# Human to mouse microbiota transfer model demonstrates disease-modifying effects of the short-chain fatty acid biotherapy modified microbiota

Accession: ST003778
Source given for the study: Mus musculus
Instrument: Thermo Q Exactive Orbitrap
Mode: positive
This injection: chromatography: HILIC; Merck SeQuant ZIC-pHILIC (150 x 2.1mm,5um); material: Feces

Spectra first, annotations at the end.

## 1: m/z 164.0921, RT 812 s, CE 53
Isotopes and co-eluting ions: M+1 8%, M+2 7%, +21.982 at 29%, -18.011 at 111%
56.0498 10 C3H6N+ (C3H8O4 lost)
58.0654 18 C3H8N+ (C3H6O4 lost)
60.0447 10 C2H6NO+ (C4H8O3 lost)
69.0336 4 C4H5O+ (C2H9NO3 lost)
70.0653 12 C4H8N+ (C2H6O4 lost)
74.0601 11 C3H8NO+ (C3H6O3 lost)
82.0652 5 C5H8N+ (CH6O4 lost)
84.0445 5 C4H6NO+ (C2H8O3 lost)
85.0285 5 C4H5O2+ (C2H9NO2 lost)
86.0601 39 C4H8NO+ (C2H6O3 lost)
87.0441 8 C4H7O2+ (C2H7NO2 lost)
88.0474 8
95.0493 9
98.0601 4 C5H8NO+ (CH6O3 lost)
99.0635 13
100.0244 29
100.0758 11 C5H10NO+ (CH2O2 + H2O lost)
102.0550 9 C4H8NO2+ (C2H6O2 lost)
104.0707 100 C4H10NO2+ (C2H4O2 lost)
105.0336 6
118.0350 10
118.0864 80 C5H12NO2+ (CH2O2 lost)
119.0495 4
123.0445 18
128.0707 6 C6H10NO2+ (2 H2O lost)
136.0508 12
146.0813 18 C6H12NO3+ (H2O lost)
164.0921 66 precursor
## 2: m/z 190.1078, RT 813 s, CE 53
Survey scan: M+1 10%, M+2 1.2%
68.0497 10 C4H6N+ (C4H10O4 lost)
69.0337 13 C4H5O+ (C4H11NO3 lost)
70.0653 90 C4H8N+ (C4H8O4 lost)
71.0493 10 C4H7O+ (C4H9NO3 lost)
80.0496 8 C5H6N+ (C3H10O4 lost)
83.0492 8 C5H7O+ (C3H9NO3 lost)
84.0445 25 C4H6NO+ (C4H10O3 lost)
84.0809 19 C5H10N+ (C3H6O4 lost)
86.0602 16 C4H8NO+ (C4H8O3 lost)
87.0442 17 C4H7O2+ (C4H9NO2 lost)
88.0394 10 C3H6NO2+ (C5H10O2 lost)
98.0601 41 C5H8NO+ (C3H8O3 lost)
102.0551 11 C4H8NO2+ (C4H8O2 lost)
111.0442 10 C6H7O2+ (C2H9NO2 lost)
115.0868 71
116.0708 100 C5H10NO2+ (C3H6O2 lost)
125.0599 10 C7H9O2+ (CH7NO2 lost)
126.0916 24 C7H12NO+ (CH2O2 + H2O lost)
129.0547 16 C6H9O3+ (C2H7NO lost)
130.0500 20 C5H8NO3+ (C3H8O lost)
144.0658 13 C6H10NO3+ (C2H6O lost)
144.1019 20 C7H14NO2+ (CH2O2 lost)
144.1132 10
153.1025 8
171.1133 12
172.0607 10
172.0972 38 C8H14NO3+ (H2O lost)
190.1066 80 precursor
## 3: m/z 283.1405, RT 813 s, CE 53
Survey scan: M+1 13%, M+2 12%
67.0544 6 C5H7+
68.0496 7 C4H6N+
70.0653 100 C4H8N+
80.0497 13 C5H6N+
84.0809 43 C5H10N+ (C7H9N3O4 lost)
86.0602 8 C4H8NO+ (C8H11N3O3 lost)
91.0543 8 C7H7+ (C5H12N4O4 lost)
94.0653 12 C6H8N+ (C6H11N3O4 lost)
95.0605 12 C5H7N2+ (C7H12N2O4 lost)
110.0603 7 C6H8NO+ (C6H11N3O3 lost)
110.0716 7 C5H8N3+ (C7H11NO4 lost)
112.0871 21 C5H10N3+ (C7H9NO4 lost)
117.0575 9
118.0656 9 C8H8N+ (C4H11N3O4 lost)
130.0865 10 C6H12NO2+ (C6H7N3O2 lost)
132.0660 9 C5H10NO3+ (C7H9N3O lost)
132.0810 8 C9H10N+ (C3H9N3O4 lost)
134.0967 19 C9H12N+ (C3H7N3O4 lost)
138.0188 7 C6H4NO3+ (C6H15N3O lost)
154.0864 10 C8H12NO2+ (C4H7N3O2 lost)
162.0916 12 C10H12NO+ (C2H7N3O3 lost)
203.0820 19 C11H11N2O2+ (CH8N2O2 lost)
241.1183 7 C11H17N2O4+ (CH2N2 lost)
249.0872 42
265.1304 41 C12H17N4O3+ (H2O lost)
266.1353 6
267.0977 18
283.1404 60 precursor
## 4: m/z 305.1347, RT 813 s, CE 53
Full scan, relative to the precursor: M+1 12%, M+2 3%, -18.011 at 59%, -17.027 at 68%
56.0498 6 C3H6N+
68.0497 6 C4H6N+
70.0290 8 C3H4NO+
70.0653 36 C4H8N+
84.0809 100 C5H10N+
85.0842 8
88.0395 8 C3H6NO2+
130.0865 17 C6H12NO2+ (C6H9NO5 lost)
147.1131 29 C6H15N2O2+ (C6H6O5 lost)
164.0707 7 C9H10NO2+ (C3H11NO5 lost)
185.0927 8 C8H13N2O3+ (C4H8O4 lost)
186.0768 32 C8H12NO4+ (C4H9NO3 lost)
192.0663 5 C10H10NO3+ (C2H11NO4 lost)
199.1081 8 C9H15N2O3+ (C3H6O4 lost)
206.0815 8 C11H12NO3+ (CH9NO4 lost)
210.0766 5 C10H12NO4+ (C2H9NO3 lost)
211.1079 5 C10H15N2O3+ (C2H6O4 lost)
216.1344 7
240.1346 9
241.1182 12 C11H17N2O4+ (CH2O2 + H2O lost)
252.0863 5 C12H14NO5+ (2 H2O + NH3 lost)
258.1455 11
262.1402 5
269.1131 8 C12H17N2O5+ (2 H2O lost)
286.1402 8
287.1234 15 C12H19N2O6+ (H2O lost)
288.1066 10
305.1306 17
## 5: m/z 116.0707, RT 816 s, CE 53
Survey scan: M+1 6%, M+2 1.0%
56.9650 3
69.0337 2
70.0653 100 C4H8N+ (CH2O2 lost)
71.0493 1
71.0686 5
72.0445 1
72.0809 10 C4H10N+ (CO2 lost)
98.0602 3
99.0443 1
100.0391 1
116.0708 25 precursor

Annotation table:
1 (164.0921): C6H14NO4+; most likely C6H13NO4 as [M+H]+. No structure assigned.
Possible structures for C6H13NO4 [M+H]+ (probability): 0.22 2-[[(2S)-1,1-dihydroxypropan-2-yl]amino]propanoic acid, CC(NC(C)C(O)O)C(=O)O | 0.04 Bicine, O=C(O)CN(CCO)CCO | 0.74 none of these
2 (190.1078): The ion is C8H16NO4+.
3 (283.1405): Tentative composition C12H19N4O4+.
4 (305.1347): C12H21N2O7+; most likely C12H20N2O7 as [M+H]+. No structure assigned.
5 (116.0707): The ion is C5H10NO2+. Class: Carboxylic acids and derivatives. Co-elutes with 2, which gives this ion as a fragment: possibly formed in the source.
